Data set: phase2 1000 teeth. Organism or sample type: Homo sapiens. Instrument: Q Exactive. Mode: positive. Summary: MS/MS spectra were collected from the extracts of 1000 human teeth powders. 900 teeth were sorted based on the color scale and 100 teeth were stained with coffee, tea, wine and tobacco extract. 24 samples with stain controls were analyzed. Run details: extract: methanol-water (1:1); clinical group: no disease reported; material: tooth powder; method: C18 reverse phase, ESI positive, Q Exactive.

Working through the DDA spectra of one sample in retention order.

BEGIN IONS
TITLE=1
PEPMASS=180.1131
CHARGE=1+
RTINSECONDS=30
180.113 999 precursor
111.092 347 C6H11N2+
149.107 310
162.091 257
163.086 187 C9H11N2O+
134.096 104
163.123 97
151.086 91 C8H11N2O+
123.092 61 C7H11N2+
135.091 59 C8H11N2+
84.081 49 C5H10N+
152.118 45 C8H14N3+
109.076 44 C6H9N2+
162.103 36 C9H12N3+
137.071 32 C7H9N2O+
94.065 31 C6H8N+
111.055 31 C5H7N2O+
121.076 30 C7H9N2+
135.055 30 C7H7N2O+
123.055 29 C6H7N2O+
82.065 29 C5H8N+
97.076 24 C5H9N2+
95.060 24 C5H7N2+
152.070 23
110.071 21 C5H8N3+
139.086 20 C7H11N2O+
152.082 20 C7H10N3O+
122.060 19 C7H8NO+
END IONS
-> Composition C9H14N3O+; not identified further. Another ion of the same compound would help confirm this.

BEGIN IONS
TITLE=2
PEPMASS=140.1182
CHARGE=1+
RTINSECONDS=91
140.118 999 precursor
98.071 49 C4H8N3+
84.056 45 C3H6N3+
97.063 35
98.060 21
83.069 19
94.065 18 C6H8N+
112.076 17
116.966 17
82.065 17 C5H8N+
84.081 14 C5H10N+
122.060 12
98.096 9 C6H12N+
109.048 9
83.049 8
95.085 6
81.070 5 C6H9+
97.039 5
111.079 5
END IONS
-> C7H14N3+; most likely C7H13N3 as [M+H]+. No structure assigned.

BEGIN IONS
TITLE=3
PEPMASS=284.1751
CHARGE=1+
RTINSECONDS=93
109.076 999 C6H9N2+
257.165 964 C16H21N2O+
188.107 557 C12H14NO+
189.115 342 C12H15NO+•
284.178 196 precursor
86.096 110 C5H12N+
86.060 76 C4H8NO+
110.071 46 C5H8N3+
175.099 43
171.077 28
183.149 26
82.065 26
186.091 24
84.081 23
215.117 21
115.087 20
END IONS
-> Composition C17H22N3O+; not identified further.

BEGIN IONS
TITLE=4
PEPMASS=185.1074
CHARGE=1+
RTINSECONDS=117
185.107 999 precursor
107.060 172 C6H7N2+
91.054 32 C7H7+
84.960 21
137.071 16
170.084 12
86.096 12
140.107 9
84.081 9
168.081 8 C12H10N+
157.133 8
168.048 7
115.123 7
167.118 6
86.060 6
115.086 6
143.996 6
97.065 6
168.138 5
END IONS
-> C12H13N2+; most likely C12H12N2 as [M+H]+. No structure assigned.

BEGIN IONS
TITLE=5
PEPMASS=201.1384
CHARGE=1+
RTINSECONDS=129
201.138 999 precursor
184.112 596 C13H14N+
167.085 37
155.085 36 C12H11+
117.070 29 C9H9+
105.070 28 C8H9+
106.065 27 C7H8N+
132.081 26 C9H10N+
169.088 24
91.054 21
110.084 21
156.081 16
170.117 16
80.050 14
86.096 13
123.091 13
120.081 12
173.108 12
END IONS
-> Composition C13H17N2+; not identified further.

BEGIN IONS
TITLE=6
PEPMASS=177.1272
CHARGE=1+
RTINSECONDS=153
177.127 999 precursor
131.085 396 C10H11+
135.080 266 C9H11O+
105.070 71 C8H9+
144.093 69 C11H12+•
160.076 66
117.070 53 C9H9+
175.112 51
149.107 48
159.117 47 C12H15+
110.060 41
161.096 38 C11H13O+
121.065 37 C8H9O+
135.091 34
120.081 32
150.091 31
132.080 31
107.085 26 C8H11+
134.096 24
91.054 21 C7H7+
119.085 21 C9H11+
129.070 19 C10H9+
149.096 19 C10H13O+
80.049 18
84.081 17
121.101 17 C9H13+
95.060 16
96.044 16
END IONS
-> C12H17O+; most likely C12H16O as [M+H]+. No structure assigned.

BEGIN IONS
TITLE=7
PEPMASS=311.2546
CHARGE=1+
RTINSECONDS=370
311.255 999 precursor
109.101 174 C8H13+
123.117 100 C9H15+
95.086 94 C7H11+
97.101 67 C7H13+
83.086 62 C6H11+
137.132 55 C10H17+
151.148 55 C11H19+
149.133 44 C11H17+
111.117 40 C8H15+
81.070 24 C6H9+
107.086 20 C8H11+
127.112 19 C8H15O+
191.179 19 C14H23+
121.101 18 C9H13+
205.194 15 C15H25+
275.271 15
135.116 14 C10H15+
233.226 14 C17H29+
165.164 13 C12H21+
237.113 13
125.132 13 C9H17+
266.112 12
156.077 11
209.117 10
213.813 10
111.141 10
END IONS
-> C17H36NaO3+; most likely C17H36O3 as [M+Na]+. No structure assigned. Another ion of the same compound would help confirm this.

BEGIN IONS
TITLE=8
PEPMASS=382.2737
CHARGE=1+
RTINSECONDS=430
163.112 999 C11H15O+
177.127 862 C12H17O+
220.169 351 C14H22NO+
191.143 108 C13H19O+
382.274 78 precursor
123.080 24
206.154 22
END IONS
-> Best ion formula, uncertain: C25H36NO2+.
